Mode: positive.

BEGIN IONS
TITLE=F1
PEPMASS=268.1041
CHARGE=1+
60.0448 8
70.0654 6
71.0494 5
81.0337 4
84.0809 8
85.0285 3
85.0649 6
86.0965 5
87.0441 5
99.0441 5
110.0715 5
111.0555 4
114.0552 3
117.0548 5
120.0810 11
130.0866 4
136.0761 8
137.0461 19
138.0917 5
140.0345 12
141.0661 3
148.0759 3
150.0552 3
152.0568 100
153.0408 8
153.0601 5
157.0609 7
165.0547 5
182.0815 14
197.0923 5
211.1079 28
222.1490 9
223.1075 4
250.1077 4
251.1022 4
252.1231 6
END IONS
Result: Ion C10H14N5O4+, likely [M+H]+ of C10H13N5O4; structure open. Likely class: Purine nucleosides. Confidence 0.94. Retention 26 s.
Chance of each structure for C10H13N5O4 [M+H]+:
2'-Deoxyguanosine, N=c1nc(O)c2ncn(C3CC(O)C(CO)O3)c2[nH]1: 21%
O=c1[nH]c(NC2CC(O)C(CO)O2)nc2nc[nH]c12: 6%
other: 73%
Fragment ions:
60.0448 C2H6NO+
70.0654 C4H8N+
71.0494 C4H7O+
84.0809 C5H10N+
85.0649 C5H9O+
87.0441 C4H7O2+
99.0441 C5H7O2+
110.0715 C5H8N3+
117.0548 C5H9O3+
120.0810 C8H10N+
130.0866 C6H12NO2+
136.0761 C8H10NO+
137.0461 C5H5N4O+
138.0917 C8H12NO+
140.0345 C6H6NO3+
152.0568 C5H6N5O+
153.0408 C5H5N4O2+
157.0609 C6H9N2O3+
197.0923 C9H13N2O3+ loss of CHN3O

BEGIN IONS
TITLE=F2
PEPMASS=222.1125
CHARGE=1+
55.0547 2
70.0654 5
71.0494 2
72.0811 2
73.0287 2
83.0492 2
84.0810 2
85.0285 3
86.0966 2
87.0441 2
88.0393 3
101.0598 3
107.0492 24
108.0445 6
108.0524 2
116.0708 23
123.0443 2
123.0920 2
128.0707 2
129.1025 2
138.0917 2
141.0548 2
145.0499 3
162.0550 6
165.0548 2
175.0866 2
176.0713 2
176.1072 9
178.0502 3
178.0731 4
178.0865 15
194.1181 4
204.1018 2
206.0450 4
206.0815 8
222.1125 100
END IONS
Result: Ion C12H16NO3+, likely [M+H]+ of C12H15NO3; structure open. Confidence 0.92. Retention 25 s.
Fragment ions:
55.0547 C4H7+
70.0654 C4H8N+
71.0494 C4H7O+
72.0811 C4H10N+
73.0287 C3H5O2+
83.0492 C5H7O+
84.0810 C5H10N+
85.0285 C4H5O2+
86.0966 C5H12N+
87.0441 C4H7O2+
88.0393 C3H6NO2+
101.0598 C5H9O2+
107.0492 C7H7O+
108.0445 C6H6NO+
116.0708 C5H10NO2+
123.0443 C7H7O2+ loss of C5H9NO
128.0707 C6H10NO2+ loss of C6H6O
138.0917 C8H12NO+ loss of C4H4O2
141.0548 C7H9O3+ loss of C5H7N
162.0550 C9H8NO2+ loss of C3H8O
165.0548 C9H9O3+ loss of C3H7N
176.0713 C10H10NO2+ loss of C2H6O
176.1072 C11H14NO+ loss of CH2O2
178.0502 C9H8NO3+ loss of C3H8
178.0865 C10H12NO2+ loss of C2H4O
194.1181 C11H16NO2+ loss of CO
204.1018 C12H14NO2+ loss of H2O
206.0815 C11H12NO3+ loss of CH4
222.1125 C12H16NO3+ precursor

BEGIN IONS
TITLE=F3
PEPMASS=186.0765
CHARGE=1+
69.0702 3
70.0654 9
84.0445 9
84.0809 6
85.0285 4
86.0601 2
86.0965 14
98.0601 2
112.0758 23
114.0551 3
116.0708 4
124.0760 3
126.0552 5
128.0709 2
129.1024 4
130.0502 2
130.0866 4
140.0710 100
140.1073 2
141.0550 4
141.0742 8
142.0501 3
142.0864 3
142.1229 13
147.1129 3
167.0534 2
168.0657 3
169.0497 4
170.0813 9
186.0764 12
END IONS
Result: Ion formula C8H12NO4+; adduct and structure open. Confidence 1.00. Retention 25 s.
Chance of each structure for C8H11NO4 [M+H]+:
1-(2-oxopropanoyl)pyrrolidine-2-carboxylic acid, CC(=O)C(=O)N1CCCC1C(=O)O: 23%
other: 77%
Fragment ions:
70.0654 C4H8N+
84.0445 C4H6NO+
84.0809 C5H10N+
86.0965 C5H12N+ loss of C3O4
112.0758 C6H10NO+ loss of C2H2O3
126.0552 C6H8NO2+ loss of C2H4O2
130.0866 C6H12NO2+ loss of C2O2
140.0710 C7H10NO2+ loss of CH2O2
169.0497 C8H9O4+ loss of NH3
186.0764 C8H12NO4+ precursor

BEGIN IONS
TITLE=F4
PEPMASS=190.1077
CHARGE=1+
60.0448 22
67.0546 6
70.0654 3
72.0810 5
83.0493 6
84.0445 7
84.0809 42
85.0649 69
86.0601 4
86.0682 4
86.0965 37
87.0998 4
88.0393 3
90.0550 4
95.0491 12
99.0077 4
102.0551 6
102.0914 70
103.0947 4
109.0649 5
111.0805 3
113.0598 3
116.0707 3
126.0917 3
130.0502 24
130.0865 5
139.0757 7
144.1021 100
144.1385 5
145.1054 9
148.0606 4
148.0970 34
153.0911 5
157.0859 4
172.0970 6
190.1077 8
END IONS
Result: Ion formula C8H16NO4+; adduct and structure open. Confidence 1.00. Retention 26 s.
Fragment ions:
60.0448 C2H6NO+
67.0546 C5H7+
72.0810 C4H10N+
83.0493 C5H7O+
84.0445 C4H6NO+
84.0809 C5H10N+
85.0649 C5H9O+
86.0965 C5H12N+
95.0491 C6H7O+ loss of C2H9NO3
102.0551 C4H8NO2+ loss of C4H8O2
102.0914 C5H12NO+ loss of C3H4O3
109.0649 C7H9O+ loss of CH7NO3
130.0502 C5H8NO3+ loss of C3H8O
130.0865 C6H12NO2+ loss of C2H4O2
144.1021 C7H14NO2+ loss of CH2O2
148.0970 C6H14NO3+ loss of C2H2O
172.0970 C8H14NO3+ loss of H2O
190.1077 C8H16NO4+ precursor

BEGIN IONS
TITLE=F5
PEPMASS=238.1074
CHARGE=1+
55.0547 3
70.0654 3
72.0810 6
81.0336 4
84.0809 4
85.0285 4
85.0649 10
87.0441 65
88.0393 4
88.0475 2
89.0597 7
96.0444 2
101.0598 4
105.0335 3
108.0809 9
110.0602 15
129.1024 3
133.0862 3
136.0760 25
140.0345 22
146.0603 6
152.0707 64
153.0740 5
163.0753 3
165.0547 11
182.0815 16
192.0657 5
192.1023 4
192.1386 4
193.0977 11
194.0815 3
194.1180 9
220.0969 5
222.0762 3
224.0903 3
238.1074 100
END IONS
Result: Ion C12H16NO4+, likely [M+H]+ of C12H15NO4; structure open. Confidence 0.79. Retention 26 s.
Fragment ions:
55.0547 C4H7+
70.0654 C4H8N+
72.0810 C4H10N+
81.0336 C5H5O+
84.0809 C5H10N+
85.0285 C4H5O2+
85.0649 C5H9O+
87.0441 C4H7O2+
88.0393 C3H6NO2+
89.0597 C4H9O2+
101.0598 C5H9O2+
108.0809 C7H10N+
110.0602 C6H8NO+
133.0862 C6H13O3+
136.0760 C8H10NO+
140.0345 C6H6NO3+ loss of C6H10O
146.0603 C9H8NO+ loss of C3H8O3
152.0707 C8H10NO2+ loss of C4H6O2
163.0753 C10H11O2+ loss of C2H5NO2
165.0547 C9H9O3+ loss of C3H7NO
182.0815 C9H12NO3+ loss of C3H4O
192.0657 C10H10NO3+ loss of C2H6O
192.1023 C11H14NO2+ loss of CH2O2
194.0815 C10H12NO3+ loss of C2H4O
194.1180 C11H16NO2+ loss of CO2
220.0969 C12H14NO3+ loss of H2O
222.0762 C11H12NO4+ loss of CH4
238.1074 C12H16NO4+ precursor

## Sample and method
Sample origin: Homo sapiens
Instrument: Q Exactive
Study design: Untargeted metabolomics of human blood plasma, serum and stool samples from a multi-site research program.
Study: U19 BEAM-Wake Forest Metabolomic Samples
